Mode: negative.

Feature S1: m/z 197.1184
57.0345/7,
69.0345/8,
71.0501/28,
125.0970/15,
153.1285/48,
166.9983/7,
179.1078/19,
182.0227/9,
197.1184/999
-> The ion is C11H17O3-. (p = 1.00). Energy setting: 27.5.
Assigned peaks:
  57.0345: C3H5O-
  69.0345: C4H5O-
  71.0501: C4H7O-
  125.0970: C8H13O-
  153.1285: C10H17O-
  179.1078: C11H15O2-
  197.1184: precursor

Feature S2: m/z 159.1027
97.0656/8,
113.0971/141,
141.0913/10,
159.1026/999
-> The ion is C8H15O3-. (p = 1.00). Energy setting: 27.5.
Assigned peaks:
  97.0656: C6H9O-
  113.0971: C7H13O-
  159.1026: precursor

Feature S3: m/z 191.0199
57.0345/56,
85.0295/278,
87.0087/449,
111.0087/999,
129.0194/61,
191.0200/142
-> Neutral formula C6H8O7 ([M-H]-); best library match Citric acid, SMILES O=C(O)CC(O)(CC(=O)O)C(=O)O. Regioisomers cannot be ruled out by MS2. Energy setting: 27.5.
Assigned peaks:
  57.0345: C3H5O-
  85.0295: C4H5O2-
  87.0087: C3H3O3-
  111.0087: C5H3O3-
  129.0194: C5H5O4-
  191.0200: precursor

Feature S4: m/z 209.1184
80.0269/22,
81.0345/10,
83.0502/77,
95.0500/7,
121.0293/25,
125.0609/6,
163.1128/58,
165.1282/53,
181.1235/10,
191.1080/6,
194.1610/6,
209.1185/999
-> The ion is C12H17O3-. (p = 1.00). Energy setting: 27.5.
Assigned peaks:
  80.0269: C5H4O-•
  81.0345: C5H5O-
  83.0502: C5H7O-
  95.0500: C6H7O-
  121.0293: C7H5O2-
  125.0609: C7H9O2-
  163.1128: C11H15O-
  165.1282: C11H17O-
  181.1235: C11H17O2-
  191.1080: C12H15O2-
  209.1185: precursor

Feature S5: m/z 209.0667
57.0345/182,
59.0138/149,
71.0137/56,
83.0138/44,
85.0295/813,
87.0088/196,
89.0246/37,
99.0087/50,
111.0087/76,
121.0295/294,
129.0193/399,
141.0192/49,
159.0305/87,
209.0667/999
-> Ion C7H13O7-, likely [M-H]- of C7H14O7; structure open. (p = 0.98). Energy setting: 27.5.
Candidates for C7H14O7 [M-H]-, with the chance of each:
  2,4,5,6-tetrahydroxy-3-methoxyhexanoic acid, COC(C(O)C(=O)O)C(O)C(O)CO (in silico): 0.12
  COC(CO)C(O)C(O)C(O)C(=O)O (in silico): 0.03
  something else: 0.85
Assigned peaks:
  57.0345: C3H5O-
  59.0138: C2H3O2-
  71.0137: C3H3O2-
  83.0138: C4H3O2-
  85.0295: C4H5O2-
  87.0088: C3H3O3-
  89.0246: C3H5O3-
  99.0087: C4H3O3-
  111.0087: C5H3O3-
  129.0193: C5H5O4-
  141.0192: C6H5O4-
  159.0305: C6H7O5-
  209.0667: precursor

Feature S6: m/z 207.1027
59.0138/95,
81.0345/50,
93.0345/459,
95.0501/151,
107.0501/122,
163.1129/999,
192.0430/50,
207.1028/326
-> The ion is C12H15O3-. (p = 1.00). Energy setting: 27.5.
Assigned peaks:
  59.0138: C2H3O2-
  81.0345: C5H5O-
  93.0345: C6H5O-
  95.0501: C6H7O-
  107.0501: C7H7O-
  163.1129: C11H15O-
  207.1028: precursor

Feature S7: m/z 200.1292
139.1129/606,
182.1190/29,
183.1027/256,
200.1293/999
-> The ion is C10H18NO3-. (p = 1.00). Energy setting: 27.5.
Assigned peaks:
  139.1129: C9H15O-
  182.1190: C10H16NO2-
  183.1027: C10H15O3-
  200.1293: precursor

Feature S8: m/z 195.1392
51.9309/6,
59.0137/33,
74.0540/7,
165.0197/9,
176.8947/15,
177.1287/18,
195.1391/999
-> The ion is C12H19O2-. (p = 0.98). Energy setting: 27.5.
Assigned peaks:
  59.0137: C2H3O2-
  177.1287: C12H17O-
  195.1391: precursor

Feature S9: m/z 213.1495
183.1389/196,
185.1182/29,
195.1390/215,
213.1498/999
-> The ion is C12H21O3-. (p = 1.00). Energy setting: 27.5.
Assigned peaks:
  183.1389: C11H19O2-
  185.1182: C10H17O3-
  195.1390: C12H19O2-
  213.1498: precursor

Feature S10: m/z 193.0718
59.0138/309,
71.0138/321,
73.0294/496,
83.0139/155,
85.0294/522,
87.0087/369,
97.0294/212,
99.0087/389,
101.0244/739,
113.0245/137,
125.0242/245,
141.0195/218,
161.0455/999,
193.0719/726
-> C7H14O6, [M-H]-: Quebrachitol or an isomer (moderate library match). COC1C(O)C(O)C(O)C(O)C1O. Energy setting: 27.5.
Assigned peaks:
  59.0138: C2H3O2-
  71.0138: C3H3O2-
  73.0294: C3H5O2-
  83.0139: C4H3O2-
  85.0294: C4H5O2-
  87.0087: C3H3O3-
  97.0294: C5H5O2-
  99.0087: C4H3O3-
  101.0244: C4H5O3-
  113.0245: C5H5O3-
  125.0242: C6H5O3-
  141.0195: C6H5O4-
  161.0455: C6H9O5-
  193.0719: precursor

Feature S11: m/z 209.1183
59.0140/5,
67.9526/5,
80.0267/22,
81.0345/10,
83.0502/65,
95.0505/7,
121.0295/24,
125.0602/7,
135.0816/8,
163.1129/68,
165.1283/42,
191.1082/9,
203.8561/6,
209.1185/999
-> The ion is C12H17O3-. (p = 1.00). Energy setting: 27.5.
Assigned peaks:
  59.0140: C2H3O2-
  80.0267: C5H4O-•
  81.0345: C5H5O-
  83.0502: C5H7O-
  95.0505: C6H7O-
  121.0295: C7H5O2-
  125.0602: C7H9O2-
  135.0816: C9H11O-
  163.1129: C11H15O-
  165.1283: C11H17O-
  191.1082: C12H15O2-
  209.1185: precursor

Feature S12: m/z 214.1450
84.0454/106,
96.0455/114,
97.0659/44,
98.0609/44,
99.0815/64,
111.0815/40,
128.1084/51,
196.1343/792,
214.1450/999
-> Ion C11H20NO3-, likely [M-H]- of C11H21NO3; structure open. (p = 0.99). Energy setting: 27.5.
Assigned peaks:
  84.0454: C4H6NO-
  96.0455: C5H6NO-
  97.0659: C6H9O-
  98.0609: C5H8NO-
  99.0815: C6H11O-
  111.0815: C7H11O-
  128.1084: C7H14NO-
  196.1343: C11H18NO2-
  214.1450: precursor

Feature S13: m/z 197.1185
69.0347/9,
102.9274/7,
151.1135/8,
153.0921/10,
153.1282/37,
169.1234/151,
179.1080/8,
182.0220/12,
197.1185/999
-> The ion is C11H17O3-. (p = 1.00). Energy setting: 27.5.
Assigned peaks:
  69.0347: C4H5O-
  151.1135: C10H15O-
  153.0921: C9H13O2-
  153.1282: C10H17O-
  169.1234: C10H17O2-
  179.1080: C11H15O2-
  197.1185: precursor

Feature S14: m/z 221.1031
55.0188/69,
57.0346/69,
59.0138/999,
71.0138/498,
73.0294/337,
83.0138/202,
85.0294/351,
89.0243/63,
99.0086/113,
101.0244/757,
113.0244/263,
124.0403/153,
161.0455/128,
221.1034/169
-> Ion C9H17O6-, likely [M-H]- of C9H18O6; structure open. (p = 0.99). Energy setting: 27.5.
Candidates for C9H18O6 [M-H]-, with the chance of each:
  2-(hydroxymethyl)-6-propan-2-yloxyoxane-3,4,5-triol, CC(C)OC1OC(CO)C(O)C(O)C1O: 0.24
  2-(hydroxymethyl)-6-propoxyoxane-3,4,5-triol, CCCOC1OC(CO)C(O)C(O)C1O: 0.10
  something else: 0.66
Assigned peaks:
  55.0188: C3H3O-
  57.0346: C3H5O-
  59.0138: C2H3O2-
  71.0138: C3H3O2-
  73.0294: C3H5O2-
  83.0138: C4H3O2-
  85.0294: C4H5O2-
  89.0243: C3H5O3-
  99.0086: C4H3O3-
  101.0244: C4H5O3-
  113.0244: C5H5O3-
  161.0455: C6H9O5-
  221.1034: precursor

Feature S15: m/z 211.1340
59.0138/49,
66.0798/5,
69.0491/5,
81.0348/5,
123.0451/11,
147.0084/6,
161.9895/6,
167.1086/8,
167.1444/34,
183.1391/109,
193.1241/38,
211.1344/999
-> The ion is C12H19O3-. (p = 1.00). Energy setting: 27.5.
Assigned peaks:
  59.0138: C2H3O2-
  81.0348: C5H5O-
  123.0451: C7H7O2-
  167.1086: C10H15O2-
  167.1444: C11H19O-
  183.1391: C11H19O2-
  193.1241: C12H17O2-
  211.1344: precursor

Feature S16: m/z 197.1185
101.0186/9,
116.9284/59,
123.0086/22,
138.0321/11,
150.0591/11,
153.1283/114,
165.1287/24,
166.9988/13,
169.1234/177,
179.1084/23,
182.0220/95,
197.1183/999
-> The ion is C11H17O3-. (p = 1.00). Energy setting: 27.5.
Assigned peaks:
  153.1283: C10H17O-
  169.1234: C10H17O2-
  179.1084: C11H15O2-
  197.1183: precursor

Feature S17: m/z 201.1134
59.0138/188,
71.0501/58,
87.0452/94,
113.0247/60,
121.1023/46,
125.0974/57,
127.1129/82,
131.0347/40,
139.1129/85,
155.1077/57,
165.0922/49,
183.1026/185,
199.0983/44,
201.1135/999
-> The ion is C10H17O4-. (p = 1.00). Energy setting: 27.5.
Assigned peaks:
  59.0138: C2H3O2-
  71.0501: C4H7O-
  87.0452: C4H7O2-
  113.0247: C5H5O3-
  121.1023: C9H13-
  125.0974: C8H13O-
  127.1129: C8H15O-
  131.0347: C5H7O4-
  139.1129: C9H15O-
  155.1077: C9H15O2-
  165.0922: C10H13O2-
  183.1026: C10H15O3-
  201.1135: precursor

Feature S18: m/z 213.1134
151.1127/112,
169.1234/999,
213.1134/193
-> Ion C11H17O4-, likely [M-H]- of C11H18O4; structure open. (p = 1.00). Energy setting: 27.5.
Assigned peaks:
  151.1127: C10H15O-
  169.1234: C10H17O2-
  213.1134: precursor

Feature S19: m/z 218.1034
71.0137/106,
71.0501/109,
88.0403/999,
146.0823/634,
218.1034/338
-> pantothenic acid, C9H17NO5, [M-H]-, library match (level 2). SMILES CC(C)(CO)C(O)C(=O)NCCC(=O)O. Energy setting: 27.5.
Assigned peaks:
  71.0137: C3H3O2-
  71.0501: C4H7O-
  88.0403: C3H6NO2-
  146.0823: C6H12NO3-
  218.1034: precursor

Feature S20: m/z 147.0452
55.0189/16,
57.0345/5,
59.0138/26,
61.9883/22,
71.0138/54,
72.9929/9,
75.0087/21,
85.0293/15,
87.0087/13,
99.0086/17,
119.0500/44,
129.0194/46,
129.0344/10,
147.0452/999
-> The ion is C9H7O2-. (p = 1.00). Energy setting: 27.5.
Assigned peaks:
  55.0189: C3H3O-
  59.0138: C2H3O2-
  71.0138: C3H3O2-
  119.0500: C8H7O-
  129.0344: C9H5O-
  147.0452: precursor

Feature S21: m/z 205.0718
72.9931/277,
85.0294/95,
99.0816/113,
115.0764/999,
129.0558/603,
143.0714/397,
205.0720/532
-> Ion C8H13O6-, likely [M-H]- of C8H14O6; structure open. (p = 0.99). Energy setting: 27.5.
Assigned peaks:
  72.9931: C2HO3-
  85.0294: C4H5O2-
  99.0816: C6H11O-
  115.0764: C6H11O2-
  129.0558: C6H9O3-
  143.0714: C7H11O3-
  205.0720: precursor

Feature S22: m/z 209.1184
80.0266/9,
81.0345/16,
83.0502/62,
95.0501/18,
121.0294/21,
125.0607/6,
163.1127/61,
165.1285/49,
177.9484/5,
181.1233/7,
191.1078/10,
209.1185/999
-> The ion is C12H17O3-. (p = 1.00). Energy setting: 27.5.
Assigned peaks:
  80.0266: C5H4O-•
  81.0345: C5H5O-
  83.0502: C5H7O-
  95.0501: C6H7O-
  121.0294: C7H5O2-
  125.0607: C7H9O2-
  163.1127: C11H15O-
  165.1285: C11H17O-
  181.1233: C11H17O2-
  191.1078: C12H15O2-
  209.1185: precursor

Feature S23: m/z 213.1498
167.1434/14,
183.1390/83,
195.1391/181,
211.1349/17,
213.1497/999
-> The ion is C12H21O3-. (p = 1.00). Energy setting: 27.5.
Assigned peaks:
  183.1390: C11H19O2-
  195.1391: C12H19O2-
  213.1497: precursor

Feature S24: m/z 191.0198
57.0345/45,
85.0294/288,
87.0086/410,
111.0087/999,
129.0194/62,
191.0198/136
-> Putatively Citric acid (C6H8O7, [M-H]-): O=C(O)CC(O)(CC(=O)O)C(=O)O. Energy setting: 27.5.
Assigned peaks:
  57.0345: C3H5O-
  85.0294: C4H5O2-
  87.0086: C3H3O3-
  111.0087: C5H3O3-
  129.0194: C5H5O4-
  191.0198: precursor

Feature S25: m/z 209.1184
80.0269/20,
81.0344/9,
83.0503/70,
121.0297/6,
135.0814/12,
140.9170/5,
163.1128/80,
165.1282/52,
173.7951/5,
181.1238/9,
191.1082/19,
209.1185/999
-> The ion is C12H17O3-. (p = 1.00). Energy setting: 27.5.
Assigned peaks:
  80.0269: C5H4O-•
  81.0344: C5H5O-
  83.0503: C5H7O-
  121.0297: C7H5O2-
  135.0814: C9H11O-
  163.1128: C11H15O-
  165.1282: C11H17O-
  181.1238: C11H17O2-
  191.1082: C12H15O2-
  209.1185: precursor

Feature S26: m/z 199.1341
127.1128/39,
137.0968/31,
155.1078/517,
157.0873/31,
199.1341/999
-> The ion is C11H19O3-. (p = 1.00). Energy setting: 27.5.
Assigned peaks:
  127.1128: C8H15O-
  137.0968: C9H13O-
  155.1078: C9H15O2-
  157.0873: C8H13O3-
  199.1341: precursor

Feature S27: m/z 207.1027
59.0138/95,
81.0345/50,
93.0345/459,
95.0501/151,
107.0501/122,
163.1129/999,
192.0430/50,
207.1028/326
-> The ion is C12H15O3-. (p = 1.00). Energy setting: 27.5.
Assigned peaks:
  59.0138: C2H3O2-
  81.0345: C5H5O-
  93.0345: C6H5O-
  95.0501: C6H7O-
  107.0501: C7H7O-
  163.1129: C11H15O-
  207.1028: precursor

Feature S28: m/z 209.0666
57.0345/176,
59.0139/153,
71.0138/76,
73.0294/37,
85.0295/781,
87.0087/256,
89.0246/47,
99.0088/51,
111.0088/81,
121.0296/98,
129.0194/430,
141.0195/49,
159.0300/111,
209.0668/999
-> Ion C7H13O7-, likely [M-H]- of C7H14O7; structure open. (p = 0.99). Energy setting: 27.5.
Candidates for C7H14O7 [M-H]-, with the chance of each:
  2,4,5,6-tetrahydroxy-3-methoxyhexanoic acid, COC(C(O)C(=O)O)C(O)C(O)CO (in silico): 0.12
  COC(CO)C(O)C(O)C(O)C(=O)O (in silico): 0.03
  something else: 0.85
Assigned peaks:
  57.0345: C3H5O-
  59.0139: C2H3O2-
  71.0138: C3H3O2-
  73.0294: C3H5O2-
  85.0295: C4H5O2-
  87.0087: C3H3O3-
  89.0246: C3H5O3-
  99.0088: C4H3O3-
  111.0088: C5H3O3-
  129.0194: C5H5O4-
  141.0195: C6H5O4-
  159.0300: C6H7O5-
  209.0668: precursor

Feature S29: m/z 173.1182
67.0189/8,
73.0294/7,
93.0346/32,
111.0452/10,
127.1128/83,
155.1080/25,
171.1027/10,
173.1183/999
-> The ion is C9H17O3-. (p = 1.00). Energy setting: 27.5.
Assigned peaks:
  67.0189: C4H3O-
  73.0294: C3H5O2-
  93.0346: C6H5O-
  111.0452: C6H7O2-
  127.1128: C8H15O-
  155.1080: C9H15O2-
  173.1183: precursor

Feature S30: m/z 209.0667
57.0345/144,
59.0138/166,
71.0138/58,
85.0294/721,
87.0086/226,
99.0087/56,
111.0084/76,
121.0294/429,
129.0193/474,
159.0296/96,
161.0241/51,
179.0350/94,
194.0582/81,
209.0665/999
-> Ion C7H13O7-, likely [M-H]- of C7H14O7; structure open. (p = 0.96). Energy setting: 27.5.
Candidates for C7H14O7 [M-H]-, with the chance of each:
  2,4,5,6-tetrahydroxy-3-methoxyhexanoic acid, COC(C(O)C(=O)O)C(O)C(O)CO (in silico): 0.12
  COC(CO)C(O)C(O)C(O)C(=O)O (in silico): 0.03
  something else: 0.85
Assigned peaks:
  57.0345: C3H5O-
  59.0138: C2H3O2-
  71.0138: C3H3O2-
  85.0294: C4H5O2-
  87.0086: C3H3O3-
  99.0087: C4H3O3-
  111.0084: C5H3O3-
  129.0193: C5H5O4-
  159.0296: C6H7O5-
  209.0665: precursor

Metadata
Source given for the study: Astragalus membranaceus
MS platform: Q Exactive
Title: Reference metabolome of Astragalus membranaceus, several tissues, redundant spectra removed
